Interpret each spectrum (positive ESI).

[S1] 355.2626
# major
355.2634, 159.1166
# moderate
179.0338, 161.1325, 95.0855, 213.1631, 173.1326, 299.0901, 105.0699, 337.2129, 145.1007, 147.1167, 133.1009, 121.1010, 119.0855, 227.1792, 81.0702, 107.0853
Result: Peaks explained: 213.1631 C16H21+, 173.1326 C13H17+, 161.1325 C12H17+, 159.1166 C12H15+, 105.0699 C8H9+, 95.0855 C7H11+. Composition C24H35O2+; not identified further. Estimated probability 0.93. RT = 6.1 min

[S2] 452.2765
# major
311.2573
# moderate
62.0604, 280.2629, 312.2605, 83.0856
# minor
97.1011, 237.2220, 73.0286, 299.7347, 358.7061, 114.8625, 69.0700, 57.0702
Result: Fragments: 311.2573 C19H35O3+, 280.2629 C18H34NO+, 97.1011 C7H13+, 83.0856 C6H11+, 62.0604 C2H8NO+. lysophosphatidylethanolamine; LPE 16:1; C21H42NO7P; [M+H]+. Double-bond position and branching are not determined. RT = 6.1 min

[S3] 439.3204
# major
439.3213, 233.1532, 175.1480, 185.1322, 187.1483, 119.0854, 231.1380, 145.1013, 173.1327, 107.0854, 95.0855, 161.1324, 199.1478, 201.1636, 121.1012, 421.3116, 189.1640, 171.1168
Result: Peaks explained: 233.1532 C15H21O2+, 185.1322 C14H17+, 175.1480 C13H19+. Composition C29H43O3+; not identified further. Estimated probability 1.00. RT = 6.1 min

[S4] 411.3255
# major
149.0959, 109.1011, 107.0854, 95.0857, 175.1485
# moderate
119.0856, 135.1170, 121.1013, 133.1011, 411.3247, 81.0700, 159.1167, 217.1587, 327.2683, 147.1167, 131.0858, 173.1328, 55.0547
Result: Assigned ions: 149.0959 C10H13O+, 109.1011 C8H13+, 107.0854 C8H11+, 95.0857 C7H11+. Composition C28H43O2+; not identified further. Estimated probability 0.99. RT = 6.1 min

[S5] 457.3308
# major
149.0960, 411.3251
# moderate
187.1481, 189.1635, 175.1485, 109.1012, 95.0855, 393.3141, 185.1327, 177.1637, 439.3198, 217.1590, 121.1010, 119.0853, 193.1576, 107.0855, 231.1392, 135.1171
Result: Fragment formulas: 411.3251 C28H43O2+, 149.0960 C10H13O+. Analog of Betulonic acid (C=C(C)C1CCC2(C(=O)O)CCC3(C)C(CCC4C5(C)CCC(=O)C(C)(C)C5CCC43C)C12); mass difference +1.9793, +O -CH2. Likely C29H44O4, observed as [M+H]+. The link is tentative. RT = 6.1 min

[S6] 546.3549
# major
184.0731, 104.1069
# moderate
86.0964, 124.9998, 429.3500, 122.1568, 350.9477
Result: Peaks explained: 184.0731 C5H15NO4P+, 104.1069 C5H14NO+, 86.0964 C5H12N+. [M+H]+ of LPC 20:3, C28H52NO7P (rule-based lipid annotation). The chain is known only by its carbons and double bonds. RT = 6.3 min

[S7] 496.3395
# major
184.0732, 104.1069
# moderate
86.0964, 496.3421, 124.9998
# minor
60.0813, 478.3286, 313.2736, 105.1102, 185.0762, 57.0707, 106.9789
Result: Fragments: 184.0732 C5H15NO4P+, 104.1069 C5H14NO+, 86.0964 C5H12N+. Lipid: LPC 16:0 (C24H50NO7P, [M+H]+). The spectrum gives chain length, not branching or attachment site. RT = 6.3 min

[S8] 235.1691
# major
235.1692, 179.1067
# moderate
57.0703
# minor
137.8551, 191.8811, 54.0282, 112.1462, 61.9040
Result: Fragments: 179.1067 C11H15O2+, 57.0703 C4H9+. Ion C15H23O2+, likely [M+H]+ of C15H22O2; structure open. Estimated probability 0.95. RT = 6.3 min.
Ranked candidates for C15H22O2 [M+H]+: 3,5-Ditert-butyl-4-hydroxybenzaldehyde, CC(C)(C)c1cc(C=O)cc(C(C)(C)C)c1O, p=48%; 3,5-Di-tert-butylsalicylaldehyde, CC(C)(C)c1cc(C=O)c(O)c(C(C)(C)C)c1, p=9%; not listed, p=43%

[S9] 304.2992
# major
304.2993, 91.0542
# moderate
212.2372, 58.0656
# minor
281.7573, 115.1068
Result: Peaks explained: 212.2372 C14H30N+, 91.0542 C7H7+, 58.0656 C3H8N+. Benzododecinium, CCCCCCCCCCCC[N+](C)(C)Cc1ccccc1 or a close isomer (C21H38N, [M]+). Estimated probability 0.97. RT = 6.3 min.
Ranked candidates for C21H38N [M]+: Benzododecinium, CCCCCCCCCCCC[N+](C)(C)Cc1ccccc1, p=97%; not listed, p=3%

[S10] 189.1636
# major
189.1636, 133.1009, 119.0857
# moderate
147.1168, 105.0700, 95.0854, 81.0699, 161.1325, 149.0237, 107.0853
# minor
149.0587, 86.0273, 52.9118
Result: Fragment formulas: 133.1009 C10H13+, 119.0857 C9H11+. Composition C14H21+; not identified further. Estimated probability 1.00. RT = 6.4 min.
Ranked candidates for C14H22O [M+H-H2O]+: C=C(C)C1CCC2(C)CCC(O)C=C2C1, p=5%; CC1=CC2(C=CC(C)O2)C(C(C)C)CC1, p=3%; 7,7-dimethyl-6-methylidenetricyclo[6.2.1.01,5]undecan-3-ol, C=C1C2CC(O)CC23CCC(C3)C1(C)C, p=3%; not listed, p=89%

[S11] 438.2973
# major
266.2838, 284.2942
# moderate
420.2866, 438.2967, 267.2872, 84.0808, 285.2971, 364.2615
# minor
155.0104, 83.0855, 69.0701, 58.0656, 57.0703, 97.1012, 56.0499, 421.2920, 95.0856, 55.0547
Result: The precursor loses H2O (water) to 420.2866, C3H6O2 (methyl acetate or propionic acid) to 364.2615. C21H44NO6P, seen as [M+H]+: LPE O-16:1. Double-bond position and branching are not determined. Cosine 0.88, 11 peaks. RT = 6.4 min

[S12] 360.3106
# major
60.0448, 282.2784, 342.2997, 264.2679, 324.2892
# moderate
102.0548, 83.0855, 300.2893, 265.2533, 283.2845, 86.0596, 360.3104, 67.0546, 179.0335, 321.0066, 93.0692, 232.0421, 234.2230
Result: Neutral losses: H2O (water) to 342.2997. Lipid Cer 20:0;O3 (C20H41NO4, [M+H]+), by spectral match. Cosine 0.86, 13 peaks. RT = 6.4 min

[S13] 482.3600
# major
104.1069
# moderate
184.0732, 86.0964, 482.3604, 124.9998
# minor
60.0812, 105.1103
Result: Peaks explained: 184.0732 C5H15NO4P+, 104.1069 C5H14NO+. [M+H]+ of LPC O-16:0, C24H52NO6P; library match, given at the level the spectrum supports. The spectrum gives chain length, not branching or attachment site. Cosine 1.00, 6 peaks. RT = 6.4 min

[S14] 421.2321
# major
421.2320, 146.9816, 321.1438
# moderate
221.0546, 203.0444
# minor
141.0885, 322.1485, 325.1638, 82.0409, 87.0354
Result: Peaks explained: 321.1438 C12H27NaO6P+, 146.9816 C2H5NaO4P+. Ion C18H39NaO7P+, likely [M+Na]+ of C18H39O7P; structure open. Estimated probability 1.00. RT = 6.5 min.
Ranked candidates for C18H39O7P [M+Na]+: Tri(butoxyethyl)phosphate, CCCCOCCOP(=O)(OCCOCCCC)OCCOCCCC, p=17%; not listed, p=83%

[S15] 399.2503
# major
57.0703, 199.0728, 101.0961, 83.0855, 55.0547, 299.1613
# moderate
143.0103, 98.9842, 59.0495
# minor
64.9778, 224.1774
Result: Fragments: 299.1613 C12H28O6P+, 199.0728 C6H16O5P+, 101.0961 C6H13O+, 83.0855 C6H11+, 57.0703 C4H9+, 55.0547 C4H7+. Composition C18H40O7P+; not identified further. Estimated probability 1.00. RT = 6.5 min

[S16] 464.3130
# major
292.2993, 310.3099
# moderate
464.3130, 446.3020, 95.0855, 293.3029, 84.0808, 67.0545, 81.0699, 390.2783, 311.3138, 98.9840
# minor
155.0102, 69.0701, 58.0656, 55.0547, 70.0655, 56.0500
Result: Fragments: 446.3020 C23H45NO5P+, 310.3099 C20H40NO+, 292.2993 C20H38N+, 95.0855 C7H11+, 84.0808 C5H10N+, 67.0545 C5H7+. Ion C23H47NO6P+, likely [M+H]+ of C23H46NO6P; structure open. Estimated probability 0.98. RT = 6.5 min.
Ranked candidates for C23H46NO6P [M+H]+: CCCCCC=CCC=CCCCCCCCCNCCOP(=O)(O)OCC(O)CO (in silico), p=13%; not listed, p=87%

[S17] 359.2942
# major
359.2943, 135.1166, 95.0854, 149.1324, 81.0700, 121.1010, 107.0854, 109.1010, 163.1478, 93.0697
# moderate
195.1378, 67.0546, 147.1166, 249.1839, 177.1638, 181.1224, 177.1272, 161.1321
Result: Neutral formula C24H40O3 ([M+H-H2O]+); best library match Lithocholic acid, SMILES CC(CCC(=O)O)C1CCC2C3CCC4CC(O)CCC4(C)C3CCC12C. A positional isomer or stereoisomer could give the same spectrum. RT = 6.6 min

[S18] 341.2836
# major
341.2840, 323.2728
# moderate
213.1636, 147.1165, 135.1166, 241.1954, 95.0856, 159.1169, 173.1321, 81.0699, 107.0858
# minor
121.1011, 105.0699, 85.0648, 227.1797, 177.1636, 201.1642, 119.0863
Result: Fragments: 323.2728 C24H35+, 213.1636 C16H21+. Composition C24H37O+; not identified further. Estimated probability 1.00. RT = 6.6 min

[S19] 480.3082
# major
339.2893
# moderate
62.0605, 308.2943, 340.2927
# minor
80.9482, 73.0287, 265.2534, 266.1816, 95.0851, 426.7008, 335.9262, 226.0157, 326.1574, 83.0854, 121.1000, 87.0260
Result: Main product ions: 339.2893 C21H39O3+, 308.2943 C20H38NO+, 62.0605 C2H8NO+. LPE 18:1, C23H46NO7P, [M+H]+; lysophosphatidylethanolamine by its class-specific fragments. RT = 6.7 min

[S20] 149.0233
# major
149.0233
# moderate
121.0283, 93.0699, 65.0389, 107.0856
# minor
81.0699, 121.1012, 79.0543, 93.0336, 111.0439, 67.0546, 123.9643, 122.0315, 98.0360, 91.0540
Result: Peaks explained: 121.0283 C7H5O2+, 93.0336 C6H5O+, 65.0389 C5H5+. Composition C8H5O3+; not identified further. Estimated probability 1.00. RT = 6.7 min

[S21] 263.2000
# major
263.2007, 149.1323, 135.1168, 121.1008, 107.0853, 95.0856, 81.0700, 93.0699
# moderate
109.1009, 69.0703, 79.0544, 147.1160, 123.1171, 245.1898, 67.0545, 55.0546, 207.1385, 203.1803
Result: Assigned ions: 149.1323 C11H17+, 135.1168 C10H15+, 121.1008 C9H13+. Composition C17H27O2+; not identified further. Estimated probability 1.00. RT = 6.7 min

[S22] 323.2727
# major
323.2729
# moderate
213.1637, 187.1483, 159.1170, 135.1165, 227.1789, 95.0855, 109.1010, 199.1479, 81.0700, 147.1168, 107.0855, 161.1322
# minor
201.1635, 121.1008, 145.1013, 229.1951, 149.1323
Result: Main product ions: 213.1637 C16H21+, 187.1483 C14H19+, 159.1170 C12H15+, 135.1165 C10H15+. Composition C24H35+; not identified further. Estimated probability 0.94. RT = 6.7 min

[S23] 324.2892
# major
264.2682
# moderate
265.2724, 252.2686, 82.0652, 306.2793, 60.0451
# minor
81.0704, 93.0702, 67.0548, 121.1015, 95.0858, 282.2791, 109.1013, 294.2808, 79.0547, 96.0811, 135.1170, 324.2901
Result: Marker ions: 264.2682 d18:1 sphingoid base. Lipid Cer 18:1;O2/2:0 (C20H39NO3, [M+H-H2O]+), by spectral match. Double-bond positions are not determined. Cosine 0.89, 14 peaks. RT = 6.8 min

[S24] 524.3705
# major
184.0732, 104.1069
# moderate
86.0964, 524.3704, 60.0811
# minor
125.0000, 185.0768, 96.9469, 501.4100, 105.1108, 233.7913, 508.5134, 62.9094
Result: Assigned ions: 184.0732 C5H15NO4P+, 104.1069 C5H14NO+, 86.0964 C5H12N+, 60.0811 C3H10N+. [M+H]+ of LPC 18:0, C26H54NO7P (rule-based lipid annotation). The spectrum gives chain length, not branching or attachment site. RT = 6.9 min

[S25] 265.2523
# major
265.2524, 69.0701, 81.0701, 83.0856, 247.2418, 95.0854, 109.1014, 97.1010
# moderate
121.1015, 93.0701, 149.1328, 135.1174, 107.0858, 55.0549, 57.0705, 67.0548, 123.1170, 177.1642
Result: C18H34O2, seen as [M+H-H2O]+: FA 18:1. The chain is known only by its carbons and double bonds. RT = 6.9 min

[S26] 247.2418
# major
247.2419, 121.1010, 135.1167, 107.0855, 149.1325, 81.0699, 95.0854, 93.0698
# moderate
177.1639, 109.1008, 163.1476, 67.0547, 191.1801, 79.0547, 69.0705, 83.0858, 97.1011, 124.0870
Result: Fragments: 149.1325 C11H17+, 135.1167 C10H15+, 121.1010 C9H13+, 107.0855 C8H11+. Composition C18H31+; not identified further. Estimated probability 1.00. RT = 6.9 min

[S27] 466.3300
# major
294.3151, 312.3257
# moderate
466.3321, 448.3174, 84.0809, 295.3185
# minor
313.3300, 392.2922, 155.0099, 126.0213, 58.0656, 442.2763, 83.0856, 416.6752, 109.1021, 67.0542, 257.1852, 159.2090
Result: Ion C23H49NO6P+, likely [M+H]+ of C23H48NO6P; structure open. Class: Glycerophospholipids. Estimated probability 0.96. RT = 7.0 min.
Ranked candidates for C23H48NO6P [M+H]+: CCCCCCCCC=CCCCCCCCCNCCOP(=O)(O)OCC(O)CO (in silico), p=9%; not listed, p=91%

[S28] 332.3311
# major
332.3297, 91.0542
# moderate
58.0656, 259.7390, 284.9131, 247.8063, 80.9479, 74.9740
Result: Fragments: 91.0542 C7H7+, 58.0656 C3H8N+. Composition C23H42N+; not identified further. Estimated probability 1.00. RT = 7.1 min

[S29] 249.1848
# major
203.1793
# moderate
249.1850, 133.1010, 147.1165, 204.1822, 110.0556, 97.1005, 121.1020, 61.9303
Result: Main product ions: 203.1793 C15H23+, 147.1165 C11H15+, 133.1010 C10H13+, 121.1020 C9H13+, 97.1005 C7H13+. Ion C16H25O2+, likely [M+H]+ of C16H24O2; structure open. Estimated probability 0.91. RT = 7.5 min.
Ranked candidates for C16H24O2 [M+H]+: CC1(C)CCCC2(C)C3CCOC(=O)C3=CCC12, p=6%; CC1=CCC2C(C)(C)CCCC23C(=O)OCCC13, p=4%; CC(C)C1CCC2(C)C(C)CC=C3C(=O)OC1C32, p=3%; not listed, p=87%

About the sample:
Species: Rattus
Acquired on: Q Exactive
Preparation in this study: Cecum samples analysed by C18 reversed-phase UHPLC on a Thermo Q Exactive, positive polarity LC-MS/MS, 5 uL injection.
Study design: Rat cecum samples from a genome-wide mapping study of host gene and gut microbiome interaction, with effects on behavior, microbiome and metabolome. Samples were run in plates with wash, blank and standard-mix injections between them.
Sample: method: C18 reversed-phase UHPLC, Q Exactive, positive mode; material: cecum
Dataset: SEED - Rat Cecum
Tags: SEED, CMI, rat, cecum
